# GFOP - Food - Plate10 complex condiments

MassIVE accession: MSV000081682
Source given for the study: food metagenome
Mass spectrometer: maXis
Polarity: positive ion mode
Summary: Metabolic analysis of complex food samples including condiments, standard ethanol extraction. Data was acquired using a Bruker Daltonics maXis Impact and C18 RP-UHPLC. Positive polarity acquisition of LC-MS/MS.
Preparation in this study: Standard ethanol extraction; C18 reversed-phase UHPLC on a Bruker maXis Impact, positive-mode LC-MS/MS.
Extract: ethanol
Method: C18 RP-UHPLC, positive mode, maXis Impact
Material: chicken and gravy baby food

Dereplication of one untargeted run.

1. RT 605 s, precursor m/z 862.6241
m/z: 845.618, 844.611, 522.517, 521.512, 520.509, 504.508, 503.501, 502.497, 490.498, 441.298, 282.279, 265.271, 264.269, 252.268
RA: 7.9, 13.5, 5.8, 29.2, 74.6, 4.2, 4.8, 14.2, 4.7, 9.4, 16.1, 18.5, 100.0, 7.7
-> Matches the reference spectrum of Hex2Cer 18:1;O2/16:0: C46H87NO13, ion [M+H]+. (dihexosylceramide).
Annotated peaks: 520.509 = C34H66NO2+; 502.497 = C34H64NO+; 490.498 = C33H64NO+; 282.279 = C18H36NO+; 264.269 = C18H34N+; 252.268 = C17H34N+

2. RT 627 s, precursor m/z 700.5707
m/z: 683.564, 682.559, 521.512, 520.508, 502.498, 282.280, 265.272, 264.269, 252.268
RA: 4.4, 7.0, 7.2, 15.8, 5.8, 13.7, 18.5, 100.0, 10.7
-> Head-group and chain ions give hexosylceramide: HexCer 18:1;O2/16:0, C40H77NO8, [M+H]+. Double-bond positions are not determined.
Annotated peaks: 682.559 = C40H76NO7+ loss of H2O; 520.508 = C34H66NO2+ loss of C6H12O6; 502.498 = C34H64NO+ loss of C6H14O7; 282.280 = C18H36NO+; 264.269 = C18H34N+; 252.268 = C17H34N+

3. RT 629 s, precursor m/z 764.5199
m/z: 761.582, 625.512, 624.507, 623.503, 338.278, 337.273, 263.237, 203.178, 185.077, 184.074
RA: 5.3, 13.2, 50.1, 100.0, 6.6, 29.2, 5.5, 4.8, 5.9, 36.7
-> The ion is C43H75NO8P+. Likely class: Glycerophospholipids. Estimated probability 1.00.
Annotated peaks: 624.507 = C37H71NO4P+ loss of C6H4O4; 623.503 = C41H67O4+ loss of C2H8NO4P; 337.273 = C21H37O3+; 263.237 = C18H31O+; 203.178 = C15H23+; 184.074 = C5H15NO4P+

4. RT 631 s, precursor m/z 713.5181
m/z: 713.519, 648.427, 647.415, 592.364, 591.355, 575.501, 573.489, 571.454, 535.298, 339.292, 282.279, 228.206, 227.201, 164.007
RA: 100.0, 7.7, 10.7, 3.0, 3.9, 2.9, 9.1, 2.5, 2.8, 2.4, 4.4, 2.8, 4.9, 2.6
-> Unassigned.

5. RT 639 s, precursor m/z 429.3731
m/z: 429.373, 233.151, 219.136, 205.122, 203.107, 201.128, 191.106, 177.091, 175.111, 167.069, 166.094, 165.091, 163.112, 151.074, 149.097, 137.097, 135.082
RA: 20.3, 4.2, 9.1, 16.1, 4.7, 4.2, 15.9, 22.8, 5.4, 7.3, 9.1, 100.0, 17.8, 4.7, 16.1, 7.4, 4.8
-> The ion is C29H49O2+. Likely class: Prenol lipids. Estimated probability 0.99.
Annotated peaks: 429.373 = C29H49O2+ precursor; 205.122 = C13H17O2+; 203.107 = C13H15O2+; 201.128 = C14H17O+; 191.106 = C12H15O2+; 177.091 = C11H13O2+; 175.111 = C12H15O+; 165.091 = C10H13O2+; 163.112 = C11H15O+; 149.097 = C10H13O+; 137.097 = C9H13O+; 135.082 = C9H11O+

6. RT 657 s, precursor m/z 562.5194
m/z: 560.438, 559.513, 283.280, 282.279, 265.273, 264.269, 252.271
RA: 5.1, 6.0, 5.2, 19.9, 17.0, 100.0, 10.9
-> ceramide; Cer 18:1;O2/18:2; C36H67NO3; [M+H]+.
Annotated peaks: 282.279 = C18H36NO+; 264.269 = C18H34N+; 252.271 = C17H34N+

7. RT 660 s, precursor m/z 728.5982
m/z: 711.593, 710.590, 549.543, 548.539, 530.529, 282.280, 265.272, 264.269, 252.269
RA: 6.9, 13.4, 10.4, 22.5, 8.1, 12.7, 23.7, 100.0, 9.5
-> Level 3: C42H81NO8 | [M+H]+ | HexCer 18:1;O2/18:0 or isomer. Double-bond positions are not determined.
Annotated peaks: 548.539 = C36H70NO2+ loss of C6H12O6; 530.529 = C36H68NO+ loss of C6H14O7; 282.280 = C18H36NO+; 264.269 = C18H34N+; 252.269 = C17H34N+

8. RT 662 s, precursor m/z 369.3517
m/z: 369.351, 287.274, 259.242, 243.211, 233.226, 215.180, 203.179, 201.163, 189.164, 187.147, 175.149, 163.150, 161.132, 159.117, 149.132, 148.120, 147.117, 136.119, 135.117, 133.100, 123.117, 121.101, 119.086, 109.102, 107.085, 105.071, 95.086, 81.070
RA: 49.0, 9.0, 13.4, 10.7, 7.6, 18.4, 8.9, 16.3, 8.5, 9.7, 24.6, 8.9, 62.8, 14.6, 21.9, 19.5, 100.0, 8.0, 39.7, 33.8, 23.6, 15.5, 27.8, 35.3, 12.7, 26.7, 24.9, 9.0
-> The ion is C27H45+. Likely class: Steroids and steroid derivatives. Estimated probability 1.00.
Annotated peaks: 369.351 = C27H45+ precursor; 287.274 = C21H35+ loss of C6H10; 259.242 = C19H31+ loss of C8H14; 243.211 = C18H27+ loss of C9H18; 233.226 = C17H29+ loss of C10H16; 215.180 = C16H23+ loss of C11H22; 203.179 = C15H23+ loss of C12H22; 201.163 = C15H21+ loss of C12H24; 189.164 = C14H21+ loss of C13H24; 187.147 = C14H19+ loss of C13H26; 175.149 = C13H19+ loss of C14H26; 163.150 = C12H19+; 161.132 = C12H17+; 159.117 = C12H15+; 149.132 = C11H17+; 147.117 = C11H15+; 135.117 = C10H15+; 133.100 = C10H13+; 123.117 = C9H15+; 121.101 = C9H13+; 119.086 = C9H11+; 109.102 = C8H13+; 107.085 = C8H11+; 105.071 = C8H9+; 95.086 = C7H11+; 81.070 = C6H9+
